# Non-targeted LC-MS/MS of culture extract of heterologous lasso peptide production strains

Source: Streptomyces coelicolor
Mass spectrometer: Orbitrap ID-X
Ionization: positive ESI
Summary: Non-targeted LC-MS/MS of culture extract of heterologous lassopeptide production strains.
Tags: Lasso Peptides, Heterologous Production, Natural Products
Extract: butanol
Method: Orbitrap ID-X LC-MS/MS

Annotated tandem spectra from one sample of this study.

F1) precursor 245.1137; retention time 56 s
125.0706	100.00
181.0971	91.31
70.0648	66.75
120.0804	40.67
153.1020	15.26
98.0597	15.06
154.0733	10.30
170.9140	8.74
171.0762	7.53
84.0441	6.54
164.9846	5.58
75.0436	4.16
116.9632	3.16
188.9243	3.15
Likely formula C10H16N2O5 ([M+H]+, ion C10H17N2O5+). Class: Carboxylic acids and derivatives.
Annotated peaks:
  70.0648 C4H8N+ loss of C6H9NO5
  75.0436 C3H7O2+ loss of C7H10N2O3
  84.0441 C4H6NO+ loss of C6H11NO4
  98.0597 C5H8NO+ loss of C5H9NO4
  120.0804 C8H10N+ loss of C2H7NO5
  125.0706 C6H9N2O+ loss of C4H8O4
  153.1020 C8H13N2O+ loss of C2H4O4
  154.0733 C7H10N2O2+•
  171.0762 C7H11N2O3+ loss of C3H6O2
  181.0971 C9H13N2O2+ loss of CH2O2 + H2O

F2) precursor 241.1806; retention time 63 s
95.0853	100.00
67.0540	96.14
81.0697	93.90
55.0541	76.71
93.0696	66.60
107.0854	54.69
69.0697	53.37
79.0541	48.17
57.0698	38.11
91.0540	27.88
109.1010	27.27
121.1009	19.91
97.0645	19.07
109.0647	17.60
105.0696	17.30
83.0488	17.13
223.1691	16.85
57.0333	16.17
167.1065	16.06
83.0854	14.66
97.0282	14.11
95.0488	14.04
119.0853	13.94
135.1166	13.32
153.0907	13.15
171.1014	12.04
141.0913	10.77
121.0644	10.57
Composition C14H25O3+; not identified further.
Annotated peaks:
  55.0541 C4H7+ loss of C10H18O3
  57.0333 C3H5O+ loss of C11H20O2
  57.0698 C4H9+ loss of C10H16O3
  67.0540 C5H7+ loss of C9H18O3
  69.0697 C5H9+ loss of C9H16O3
  79.0541 C6H7+ loss of C8H18O3
  81.0697 C6H9+ loss of C8H16O3
  83.0488 C5H7O+ loss of C9H18O2
  83.0854 C6H11+ loss of C8H14O3
  91.0540 C7H7+ loss of C7H18O3
  93.0696 C7H9+ loss of C7H16O3
  95.0488 C6H7O+ loss of C8H18O2
  95.0853 C7H11+ loss of C7H14O3
  97.0282 C5H5O2+ loss of C9H20O
  97.0645 C6H9O+ loss of C8H16O2
  105.0696 C8H9+ loss of C6H16O3
  107.0854 C8H11+ loss of C6H14O3
  109.0647 C7H9O+ loss of C7H16O2
  109.1010 C8H13+ loss of C6H12O3
  119.0853 C9H11+ loss of C5H14O3
  121.0644 C8H9O+ loss of C6H16O2
  121.1009 C9H13+ loss of C5H12O3
  135.1166 C10H15+ loss of C4H10O3
  141.0913 C8H13O2+ loss of C6H12O
  153.0907 C9H13O2+ loss of C5H12O
  167.1065 C10H15O2+ loss of C4H10O
  171.1014 C9H15O3+ loss of C5H10
  223.1691 C14H23O2+ loss of H2O

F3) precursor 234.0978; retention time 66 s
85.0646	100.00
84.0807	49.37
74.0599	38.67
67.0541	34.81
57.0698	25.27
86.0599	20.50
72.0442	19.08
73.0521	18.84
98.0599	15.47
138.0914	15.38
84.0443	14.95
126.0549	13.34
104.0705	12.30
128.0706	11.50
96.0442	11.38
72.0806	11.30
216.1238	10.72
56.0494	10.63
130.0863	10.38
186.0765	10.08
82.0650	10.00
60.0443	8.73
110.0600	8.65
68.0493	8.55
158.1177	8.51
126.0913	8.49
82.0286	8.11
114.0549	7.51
Ion formula probably C9H16NO6+.
Annotated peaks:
  56.0494 C3H6N+ loss of C6H10O6
  57.0698 C4H9+ loss of C5H7NO6
  60.0443 C2H6NO+ loss of C7H10O5
  67.0541 C5H7+ loss of C4H9NO6
  68.0493 C4H6N+ loss of C5H10O6
  72.0442 C3H6NO+ loss of C6H10O5
  72.0806 C4H10N+ loss of C5H6O6
  74.0599 C3H8NO+ loss of C6H8O5
  82.0286 C4H4NO+ loss of C5H12O5
  82.0650 C5H8N+ loss of C4H8O6
  84.0443 C4H6NO+ loss of C5H10O5
  84.0807 C5H10N+ loss of C4H6O6
  85.0646 C5H9O+ loss of C4H7NO5
  86.0599 C4H8NO+ loss of C5H8O5
  96.0442 C5H6NO+ loss of C4H10O5
  98.0599 C5H8NO+ loss of C4H8O5
  104.0705 C4H10NO2+ loss of C5H6O4
  110.0600 C6H8NO+ loss of C3H8O5
  114.0549 C5H8NO2+ loss of C4H8O4
  126.0549 C6H8NO2+ loss of C3H8O4
  126.0913 C7H12NO+ loss of C2H4O5
  128.0706 C6H10NO2+ loss of C3H6O4
  130.0863 C6H12NO2+ loss of C3H4O4
  138.0914 C8H12NO+ loss of CH4O5
  186.0765 C8H12NO4+ loss of CH4O2

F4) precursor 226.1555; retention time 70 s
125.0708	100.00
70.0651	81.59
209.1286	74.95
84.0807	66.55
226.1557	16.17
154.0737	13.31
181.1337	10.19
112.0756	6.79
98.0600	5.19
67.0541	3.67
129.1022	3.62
Likely formula C11H19N3O2 ([M+H]+, ion C11H20N3O2+). Class: Carboxylic acids and derivatives.
Annotated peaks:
  70.0651 C4H8N+ loss of C7H12N2O2
  84.0807 C5H10N+ loss of C6H10N2O2
  98.0600 C5H8NO+ loss of C6H12N2O
  112.0756 C6H10NO+ loss of C5H10N2O
  125.0708 C6H9N2O+ loss of C5H11NO
  154.0737 C7H10N2O2+•
  181.1337 C10H17N2O+ loss of CH3NO
  209.1286 C11H17N2O2+ loss of NH3
  226.1557 C11H20N3O2+ precursor
Structure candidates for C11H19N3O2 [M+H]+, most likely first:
  NCCCCC1NC(=O)C2CCCN2C1=O (30%)
  none of these (70%)

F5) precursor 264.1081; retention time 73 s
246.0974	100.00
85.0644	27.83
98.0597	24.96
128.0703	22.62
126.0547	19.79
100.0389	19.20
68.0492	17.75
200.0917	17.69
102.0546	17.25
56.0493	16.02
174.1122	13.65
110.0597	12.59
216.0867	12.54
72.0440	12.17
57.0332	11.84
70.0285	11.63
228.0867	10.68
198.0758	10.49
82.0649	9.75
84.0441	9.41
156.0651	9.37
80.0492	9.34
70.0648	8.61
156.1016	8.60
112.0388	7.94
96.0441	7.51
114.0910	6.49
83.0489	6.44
Likely formula C10H17NO7 ([M+H]+, ion C10H18NO7+).
Annotated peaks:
  56.0493 C3H6N+
  57.0332 C3H5O+
  68.0492 C4H6N+ loss of C6H12O7
  70.0285 C3H4NO+ loss of C7H14O6
  70.0648 C4H8N+ loss of C6H10O7
  72.0440 C3H6NO+ loss of C7H12O6
  80.0492 C5H6N+ loss of C5H12O7
  82.0649 C5H8N+ loss of C5H10O7
  83.0489 C5H7O+ loss of C5H11NO6
  84.0441 C4H6NO+ loss of C6H12O6
  85.0644 C5H9O+ loss of C5H9NO6
  96.0441 C5H6NO+ loss of C5H12O6
  98.0597 C5H8NO+ loss of C5H10O6
  100.0389 C4H6NO2+ loss of C6H12O5
  102.0546 C4H8NO2+ loss of C6H10O5
  110.0597 C6H8NO+ loss of C4H10O6
  112.0388 C5H6NO2+ loss of C5H12O5
  114.0910 C6H12NO+ loss of C4H6O6
  126.0547 C6H8NO2+ loss of C4H10O5
  128.0703 C6H10NO2+ loss of C4H8O5
  156.0651 C7H10NO3+ loss of C3H8O4
  156.1016 C8H14NO2+ loss of C2H4O5
  174.1122 C8H16NO3+ loss of C2H2O4
  198.0758 C9H12NO4+ loss of CH6O3
  200.0917 C9H14NO4+ loss of CH2O2 + H2O
  216.0867 C9H14NO5+ loss of CH4O2
  228.0867 C10H14NO5+ loss of 2 H2O
  246.0974 C10H16NO6+ loss of H2O
Structure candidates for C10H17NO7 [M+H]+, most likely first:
  OCC1OC2ON3CC(O)C(O)C3C2C(O)C1O (19%)
  O=C(NCCO)C1OCOC2C(CO)OCOC12 (12%)
  CC(O)C(NC(CCCC(=O)O)C(=O)O)C(=O)O (6%)
  none of these (63%)

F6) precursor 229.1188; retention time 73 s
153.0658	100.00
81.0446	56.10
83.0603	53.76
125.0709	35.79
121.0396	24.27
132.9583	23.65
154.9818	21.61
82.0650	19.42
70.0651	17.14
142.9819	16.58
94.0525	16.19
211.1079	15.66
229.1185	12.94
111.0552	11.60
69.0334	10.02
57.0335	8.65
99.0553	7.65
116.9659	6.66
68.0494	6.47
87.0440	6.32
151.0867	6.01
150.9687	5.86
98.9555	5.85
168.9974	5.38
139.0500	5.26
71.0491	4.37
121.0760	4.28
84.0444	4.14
Likely formula C10H16N2O4 ([M+H]+, ion C10H17N2O4+).
Annotated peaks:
  57.0335 C3H5O+ loss of C7H12N2O3
  68.0494 C4H6N+ loss of C6H11NO4
  69.0334 C4H5O+ loss of C6H12N2O3
  70.0651 C4H8N+ loss of C6H9NO4
  71.0491 C4H7O+ loss of C6H10N2O3
  81.0446 C4H5N2+ loss of C6H12O4
  82.0650 C5H8N+ loss of C5H9NO4
  83.0603 C4H7N2+ loss of C6H10O4
  84.0444 C4H6NO+ loss of C6H11NO3
  87.0440 C4H7O2+ loss of C6H10N2O2
  94.0525 C5H6N2+•
  99.0553 C4H7N2O+ loss of C6H10O3
  111.0552 C5H7N2O+ loss of C5H10O3
  121.0396 C6H5N2O+ loss of C4H12O3
  121.0760 C7H9N2+ loss of C3H8O4
  125.0709 C6H9N2O+ loss of C4H8O3
  139.0500 C6H7N2O2+ loss of C4H10O2
  151.0867 C8H11N2O+ loss of C2H6O3
  153.0658 C7H9N2O2+ loss of C3H8O2
  211.1079 C10H15N2O3+ loss of H2O
  229.1185 C10H17N2O4+ precursor

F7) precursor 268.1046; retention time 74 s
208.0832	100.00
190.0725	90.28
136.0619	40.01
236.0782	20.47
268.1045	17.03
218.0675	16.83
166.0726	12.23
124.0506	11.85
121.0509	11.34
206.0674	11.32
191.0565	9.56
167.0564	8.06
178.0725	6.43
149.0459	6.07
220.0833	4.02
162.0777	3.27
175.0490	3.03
Likely formula C10H13N5O4 ([M+H]+, ion C10H14N5O4+).
Annotated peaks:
  121.0509 C5H5N4+ loss of C5H9NO4
  124.0506 C5H6N3O+ loss of C5H8N2O3
  136.0619 C5H6N5+ loss of C5H8O4
  149.0459 C6H5N4O+ loss of C4H9NO3
  166.0726 C6H8N5O+ loss of C4H6O3
  167.0564 C6H7N4O2+ loss of C4H7NO2
  178.0725 C7H8N5O+ loss of C3H6O3
  190.0725 C8H8N5O+ loss of C2H6O3
  191.0565 C8H7N4O2+ loss of C2H7NO2
  206.0674 C8H8N5O2+ loss of C2H6O2
  208.0832 C8H10N5O2+ loss of C2H4O2
  218.0675 C9H8N5O2+ loss of CH6O2
  220.0833 C9H10N5O2+ loss of CH4O2
  236.0782 C9H10N5O3+ loss of CH4O
  268.1045 C10H14N5O4+ precursor

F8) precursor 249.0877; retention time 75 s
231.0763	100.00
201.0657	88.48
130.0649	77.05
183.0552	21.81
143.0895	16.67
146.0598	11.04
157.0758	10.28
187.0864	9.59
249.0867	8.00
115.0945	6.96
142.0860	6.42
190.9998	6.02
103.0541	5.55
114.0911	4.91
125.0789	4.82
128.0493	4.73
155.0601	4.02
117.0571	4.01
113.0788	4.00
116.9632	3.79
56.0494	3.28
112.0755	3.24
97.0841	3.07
Likely formula C12H12N2O4 ([M+H]+, ion C12H13N2O4+).
Annotated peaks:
  103.0541 C8H7+ loss of C4H6N2O4
  128.0493 C9H6N+ loss of C3H7NO4
  130.0649 C9H8N+ loss of C3H5NO4
  146.0598 C9H8NO+ loss of C3H5NO3
  155.0601 C10H7N2+ loss of C2H6O4
  157.0758 C10H9N2+ loss of C2H4O4
  183.0552 C11H7N2O+ loss of CH6O3
  187.0864 C11H11N2O+ loss of CH2O3
  201.0657 C11H9N2O2+ loss of CH4O2
  231.0763 C12H11N2O3+ loss of H2O
  249.0867 C12H13N2O4+ precursor

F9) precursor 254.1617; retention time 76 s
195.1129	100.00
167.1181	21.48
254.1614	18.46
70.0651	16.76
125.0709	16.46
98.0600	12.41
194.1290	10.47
Composition C11H20N5O2+; not identified further. Class: Carboxylic acids and derivatives.
Annotated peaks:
  70.0651 C4H8N+ loss of C7H12N4O2
  98.0600 C5H8NO+ loss of C6H12N4O
  125.0709 C6H9N2O+ loss of C5H11N3O
  167.1181 C9H15N2O+ loss of C2H5N3O
  194.1290 C10H16N3O+ loss of CH4N2O
  195.1129 C10H15N2O2+ loss of CH5N3
  254.1614 C11H20N5O2+ precursor

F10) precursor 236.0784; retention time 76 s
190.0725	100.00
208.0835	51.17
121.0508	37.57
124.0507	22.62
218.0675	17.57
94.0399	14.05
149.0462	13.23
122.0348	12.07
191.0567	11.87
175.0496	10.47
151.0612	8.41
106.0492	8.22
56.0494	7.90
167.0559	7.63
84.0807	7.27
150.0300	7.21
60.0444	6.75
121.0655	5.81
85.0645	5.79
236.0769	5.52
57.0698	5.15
Composition C9H10N5O3+; not identified further. Class: Pteridines and derivatives.
Annotated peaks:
  56.0494 C3H6N+ loss of C6H4N4O3
  60.0444 C2H6NO+ loss of C7H4N4O2
  94.0399 C4H4N3+ loss of C5H6N2O3
  121.0508 C5H5N4+ loss of C4H5NO3
  122.0348 C5H4N3O+ loss of C4H6N2O2
  124.0507 C5H6N3O+ loss of C4H4N2O2
  149.0462 C6H5N4O+ loss of C3H5NO2
  150.0300 C6H4N3O2+ loss of C3H6N2O
  151.0612 C6H7N4O+ loss of C3H3NO2
  167.0559 C6H7N4O2+ loss of C3H3NO
  190.0725 C8H8N5O+ loss of CH2O2
  191.0567 C8H7N4O2+ loss of CH3NO
  208.0835 C8H10N5O2+ loss of CO
  218.0675 C9H8N5O2+ loss of H2O
  236.0769 C9H10N5O3+ precursor

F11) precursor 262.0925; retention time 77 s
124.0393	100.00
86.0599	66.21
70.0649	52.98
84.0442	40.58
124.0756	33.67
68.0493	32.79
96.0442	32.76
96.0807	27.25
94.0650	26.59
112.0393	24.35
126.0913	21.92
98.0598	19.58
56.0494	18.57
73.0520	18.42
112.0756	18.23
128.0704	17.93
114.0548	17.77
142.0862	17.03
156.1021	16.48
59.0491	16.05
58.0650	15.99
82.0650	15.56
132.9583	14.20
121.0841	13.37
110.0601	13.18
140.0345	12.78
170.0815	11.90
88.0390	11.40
Ion formula probably C10H16NO7+.
Annotated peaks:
  56.0494 C3H6N+
  58.0650 C3H8N+
  59.0491 C3H7O+
  68.0493 C4H6N+ loss of C6H10O7
  70.0649 C4H8N+ loss of C6H8O7
  82.0650 C5H8N+ loss of C5H8O7
  84.0442 C4H6NO+ loss of C6H10O6
  86.0599 C4H8NO+ loss of C6H8O6
  88.0390 C3H6NO2+ loss of C7H10O5
  94.0650 C6H8N+ loss of C4H8O7
  96.0442 C5H6NO+ loss of C5H10O6
  96.0807 C6H10N+ loss of C4H6O7
  98.0598 C5H8NO+ loss of C5H8O6
  110.0601 C6H8NO+ loss of C4H8O6
  112.0393 C5H6NO2+ loss of C5H10O5
  112.0756 C6H10NO+ loss of C4H6O6
  114.0548 C5H8NO2+ loss of C5H8O5
  124.0393 C6H6NO2+ loss of C4H10O5
  124.0756 C7H10NO+ loss of C3H6O6
  126.0913 C7H12NO+ loss of C3H4O6
  128.0704 C6H10NO2+ loss of C4H6O5
  140.0345 C6H6NO3+ loss of C4H10O4
  142.0862 C7H12NO2+ loss of C3H4O5
  156.1021 C8H14NO2+ loss of C2H2O5
  170.0815 C8H12NO3+ loss of C2H4O4

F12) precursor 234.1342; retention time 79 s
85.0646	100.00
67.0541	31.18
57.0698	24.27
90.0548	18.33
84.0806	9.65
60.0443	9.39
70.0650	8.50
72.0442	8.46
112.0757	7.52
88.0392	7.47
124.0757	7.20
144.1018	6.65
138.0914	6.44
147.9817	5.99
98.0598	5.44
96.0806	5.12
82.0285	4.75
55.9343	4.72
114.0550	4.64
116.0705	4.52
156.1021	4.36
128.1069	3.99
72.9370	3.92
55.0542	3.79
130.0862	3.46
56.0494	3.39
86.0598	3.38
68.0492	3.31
Likely formula C10H19NO5 ([M+H]+, ion C10H20NO5+).
Annotated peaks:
  57.0698 C4H9+ loss of C6H11NO5
  60.0443 C2H6NO+ loss of C8H14O4
  67.0541 C5H7+ loss of C5H13NO5
  70.0650 C4H8N+ loss of C6H12O5
  72.0442 C3H6NO+ loss of C7H14O4
  82.0285 C4H4NO+ loss of C6H16O4
  84.0806 C5H10N+ loss of C5H10O5
  85.0646 C5H9O+ loss of C5H11NO4
  88.0392 C3H6NO2+ loss of C7H14O3
  90.0548 C3H8NO2+ loss of C7H12O3
  96.0806 C6H10N+ loss of C4H10O5
  98.0598 C5H8NO+ loss of C5H12O4
  112.0757 C6H10NO+ loss of C4H10O4
  114.0550 C5H8NO2+ loss of C5H12O3
  116.0705 C5H10NO2+ loss of C5H10O3
  124.0757 C7H10NO+ loss of C3H10O4
  138.0914 C8H12NO+ loss of C2H8O4
  144.1018 C7H14NO2+ loss of C3H6O3
  156.1021 C8H14NO2+ loss of C2H6O3

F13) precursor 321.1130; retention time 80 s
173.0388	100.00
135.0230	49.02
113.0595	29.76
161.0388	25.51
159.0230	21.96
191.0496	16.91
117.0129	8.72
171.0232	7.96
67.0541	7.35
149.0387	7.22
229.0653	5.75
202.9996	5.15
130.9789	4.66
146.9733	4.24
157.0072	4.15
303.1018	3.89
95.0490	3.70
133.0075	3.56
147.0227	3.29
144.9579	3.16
The ion is best explained as C20H17O4+.
Annotated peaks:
  67.0541 C5H7+
  113.0595 C6H9O2+
  229.0653 C17H9O+ loss of C3H8O3

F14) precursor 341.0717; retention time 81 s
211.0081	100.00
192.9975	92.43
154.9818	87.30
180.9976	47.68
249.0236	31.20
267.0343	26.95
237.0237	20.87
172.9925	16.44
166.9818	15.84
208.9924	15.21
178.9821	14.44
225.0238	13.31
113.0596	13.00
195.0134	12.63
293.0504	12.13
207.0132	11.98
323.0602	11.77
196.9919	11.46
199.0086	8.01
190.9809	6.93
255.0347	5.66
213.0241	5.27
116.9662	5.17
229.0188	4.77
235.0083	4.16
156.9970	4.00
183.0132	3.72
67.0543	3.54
The ion is best explained as C11H17O12+.
Annotated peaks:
  113.0596 C6H9O2+
  154.9818 C2H3O8+ loss of C9H14O4
  166.9818 C3H3O8+ loss of C8H14O4
  172.9925 C2H5O9+ loss of C9H12O3
  178.9821 C4H3O8+ loss of C7H14O4
  180.9976 C4H5O8+ loss of C7H12O4
  192.9975 C5H5O8+ loss of C6H12O4
  195.0134 C5H7O8+ loss of C6H10O4
  196.9919 C4H5O9+ loss of C7H12O3
  199.0086 C4H7O9+ loss of C7H10O3
  207.0132 C6H7O8+ loss of C5H10O4
  208.9924 C5H5O9+ loss of C6H12O3
  211.0081 C5H7O9+ loss of C6H10O3
  213.0241 C5H9O9+ loss of C6H8O3
  225.0238 C6H9O9+ loss of C5H8O3
  229.0188 C5H9O10+ loss of C6H8O2
  235.0083 C7H7O9+ loss of C4H10O3
  237.0237 C7H9O9+ loss of C4H8O3
  249.0236 C8H9O9+ loss of C3H8O3
  255.0347 C7H11O10+ loss of C4H6O2
  267.0343 C8H11O10+ loss of C3H6O2
  293.0504 C10H13O10+ loss of CH4O2
  323.0602 C11H15O11+ loss of H2O

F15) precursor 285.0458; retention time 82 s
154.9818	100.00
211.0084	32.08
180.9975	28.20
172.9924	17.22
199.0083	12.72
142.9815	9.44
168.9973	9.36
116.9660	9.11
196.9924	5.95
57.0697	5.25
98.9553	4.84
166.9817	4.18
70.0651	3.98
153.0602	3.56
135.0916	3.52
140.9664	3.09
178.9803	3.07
Ion C8H13O11+; neutral C8H12O11, RDBE 3; structure open.
Annotated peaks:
  57.0697 C4H9+
  142.9815 CH3O8+ loss of C7H10O3
  154.9818 C2H3O8+ loss of C6H10O3
  166.9817 C3H3O8+ loss of C5H10O3
  168.9973 C3H5O8+ loss of C5H8O3
  172.9924 C2H5O9+ loss of C6H8O2
  180.9975 C4H5O8+ loss of C4H8O3
  196.9924 C4H5O9+ loss of C4H8O2
  199.0083 C4H7O9+ loss of C4H6O2
  211.0084 C5H7O9+ loss of C3H6O2

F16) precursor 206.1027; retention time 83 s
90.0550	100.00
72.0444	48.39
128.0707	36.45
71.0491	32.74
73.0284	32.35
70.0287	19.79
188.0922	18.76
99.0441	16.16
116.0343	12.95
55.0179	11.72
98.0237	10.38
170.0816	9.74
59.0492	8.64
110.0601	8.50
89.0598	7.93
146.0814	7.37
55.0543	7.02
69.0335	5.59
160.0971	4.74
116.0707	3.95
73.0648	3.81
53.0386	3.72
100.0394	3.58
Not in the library, but it fragments like pantothenic acid (CC(C)(CO)C(O)C(=O)NCCC(=O)O) offset by -14.0157 = -CH2. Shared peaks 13, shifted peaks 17. Ion C8H16NO5+, neutral C8H15NO5. Reads as one CH2 fewer (demethylated form or lower homolog). Treat the relationship as a lead only.
Annotated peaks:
  53.0386 C4H5+ loss of C4H11NO5
  55.0179 C3H3O+ loss of C5H13NO4
  55.0543 C4H7+ loss of C4H9NO5
  59.0492 C3H7O+ loss of C5H9NO4
  69.0335 C4H5O+ loss of C4H11NO4
  70.0287 C3H4NO+ loss of C5H12O4
  71.0491 C4H7O+ loss of C4H9NO4
  72.0444 C3H6NO+ loss of C5H10O4
  73.0284 C3H5O2+ loss of C5H11NO3
  73.0648 C4H9O+ loss of C4H7NO4
  89.0598 C4H9O2+ loss of C4H7NO3
  90.0550 C3H8NO2+ loss of C5H8O3
  98.0237 C4H4NO2+ loss of C4H12O3
  99.0441 C5H7O2+ loss of C3H9NO3
  100.0394 C4H6NO2+ loss of C4H10O3
  110.0601 C6H8NO+ loss of C2H8O4
  116.0343 C4H6NO3+ loss of C4H10O2
  116.0707 C5H10NO2+ loss of C3H6O3
  128.0707 C6H10NO2+ loss of C2H6O3
  170.0816 C8H12NO3+ loss of 2 H2O
  188.0922 C8H14NO4+ loss of H2O

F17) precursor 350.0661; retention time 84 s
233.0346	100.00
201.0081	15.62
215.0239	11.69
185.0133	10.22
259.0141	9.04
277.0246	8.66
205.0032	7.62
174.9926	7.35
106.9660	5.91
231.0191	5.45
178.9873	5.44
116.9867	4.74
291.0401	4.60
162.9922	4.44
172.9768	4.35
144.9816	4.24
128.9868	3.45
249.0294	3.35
No confident match or formula.

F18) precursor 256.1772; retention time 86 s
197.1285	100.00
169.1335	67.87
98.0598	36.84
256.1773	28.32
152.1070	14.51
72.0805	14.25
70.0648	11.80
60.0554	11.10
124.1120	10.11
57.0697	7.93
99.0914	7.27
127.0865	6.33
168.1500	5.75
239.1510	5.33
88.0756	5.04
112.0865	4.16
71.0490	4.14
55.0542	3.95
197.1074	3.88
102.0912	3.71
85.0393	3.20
Likely formula C11H21N5O2 ([M+H]+, ion C11H22N5O2+). Class: Carboxylic acids and derivatives.
Annotated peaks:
  57.0697 C4H9+ loss of C7H13N5O2
  70.0648 C4H8N+ loss of C7H14N4O2
  71.0490 C4H7O+ loss of C7H15N5O
  72.0805 C4H10N+ loss of C7H12N4O2
  88.0756 C4H10NO+ loss of C7H12N4O
  98.0598 C5H8NO+ loss of C6H14N4O
  99.0914 C5H11N2+ loss of C6H11N3O2
  112.0865 C5H10N3+ loss of C6H12N2O2
  124.1120 C8H14N+ loss of C3H8N4O2
  127.0865 C6H11N2O+ loss of C5H11N3O
  152.1070 C9H14NO+ loss of C2H8N4O
  168.1500 C9H18N3+ loss of C2H4N2O2
  169.1335 C9H17N2O+ loss of C2H5N3O
  197.1285 C10H17N2O2+ loss of CH5N3
  239.1510 C11H19N4O2+ loss of NH3
  256.1773 C11H22N5O2+ precursor
Structure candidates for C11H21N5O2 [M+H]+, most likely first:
  CC(C)C1NC(=O)C(CCCNC(=N)N)NC1=O (in silico) (20%)
  none of these (80%)

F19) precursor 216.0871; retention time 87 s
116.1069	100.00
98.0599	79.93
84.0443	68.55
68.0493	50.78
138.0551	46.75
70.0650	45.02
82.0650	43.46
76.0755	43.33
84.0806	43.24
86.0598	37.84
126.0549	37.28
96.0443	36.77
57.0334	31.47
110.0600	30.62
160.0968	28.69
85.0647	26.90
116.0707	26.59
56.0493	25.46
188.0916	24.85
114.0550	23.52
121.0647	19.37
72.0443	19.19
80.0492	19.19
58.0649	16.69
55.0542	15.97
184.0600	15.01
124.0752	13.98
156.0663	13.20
Composition C9H14NO5+; not identified further.
Annotated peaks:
  55.0542 C4H7+ loss of C5H7NO5
  56.0493 C3H6N+ loss of C6H8O5
  57.0334 C3H5O+ loss of C6H9NO4
  58.0649 C3H8N+ loss of C6H6O5
  68.0493 C4H6N+ loss of C5H8O5
  70.0650 C4H8N+ loss of C5H6O5
  72.0443 C3H6NO+ loss of C6H8O4
  76.0755 C3H10NO+ loss of C6H4O4
  80.0492 C5H6N+ loss of C4H8O5
  82.0650 C5H8N+ loss of C4H6O5
  84.0443 C4H6NO+ loss of C5H8O4
  84.0806 C5H10N+ loss of C4H4O5
  85.0647 C5H9O+ loss of C4H5NO4
  86.0598 C4H8NO+ loss of C5H6O4
  96.0443 C5H6NO+ loss of C4H8O4
  98.0599 C5H8NO+ loss of C4H6O4
  110.0600 C6H8NO+ loss of C3H6O4
  114.0550 C5H8NO2+ loss of C4H6O3
  116.0707 C5H10NO2+ loss of C4H4O3
  116.1069 C6H14NO+ loss of C3O4
  121.0647 C8H9O+ loss of CH5NO4
  124.0752 C7H10NO+ loss of C2H4O4
  126.0549 C6H8NO2+ loss of C3H6O3
  138.0551 C7H8NO2+ loss of C2H6O3
  156.0663 C7H10NO3+ loss of C2H4O2
  160.0968 C7H14NO3+ loss of C2O2
  184.0600 C8H10NO4+ loss of CH4O
  188.0916 C8H14NO4+ loss of CO

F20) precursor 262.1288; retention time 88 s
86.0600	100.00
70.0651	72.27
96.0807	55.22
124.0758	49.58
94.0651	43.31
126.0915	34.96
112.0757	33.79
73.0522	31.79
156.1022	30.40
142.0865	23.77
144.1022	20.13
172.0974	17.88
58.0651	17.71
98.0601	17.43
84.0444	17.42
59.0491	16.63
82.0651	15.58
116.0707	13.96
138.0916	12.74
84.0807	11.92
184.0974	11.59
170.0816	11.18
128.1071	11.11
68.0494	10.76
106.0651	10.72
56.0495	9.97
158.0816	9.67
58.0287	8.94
Likely formula C11H19NO6 ([M+H]+, ion C11H20NO6+).
Annotated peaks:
  56.0495 C3H6N+
  58.0287 C2H4NO+
  58.0651 C3H8N+
  59.0491 C3H7O+
  68.0494 C4H6N+ loss of C7H14O6
  70.0651 C4H8N+ loss of C7H12O6
  82.0651 C5H8N+ loss of C6H12O6
  84.0444 C4H6NO+ loss of C7H14O5
  84.0807 C5H10N+ loss of C6H10O6
  86.0600 C4H8NO+ loss of C7H12O5
  94.0651 C6H8N+ loss of C5H12O6
  96.0807 C6H10N+ loss of C5H10O6
  98.0601 C5H8NO+ loss of C6H12O5
  106.0651 C7H8N+ loss of C4H12O6
  112.0757 C6H10NO+ loss of C5H10O5
  116.0707 C5H10NO2+ loss of C6H10O4
  124.0758 C7H10NO+ loss of C4H10O5
  126.0915 C7H12NO+ loss of C4H8O5
  128.1071 C7H14NO+ loss of C4H6O5
  138.0916 C8H12NO+ loss of C3H8O5
  142.0865 C7H12NO2+ loss of C4H8O4
  144.1022 C7H14NO2+ loss of C4H6O4
  156.1022 C8H14NO2+ loss of C3H6O4
  158.0816 C7H12NO3+ loss of C4H8O3
  170.0816 C8H12NO3+ loss of C3H8O3
  172.0974 C8H14NO3+ loss of C3H6O3
  184.0974 C9H14NO3+ loss of C2H6O3
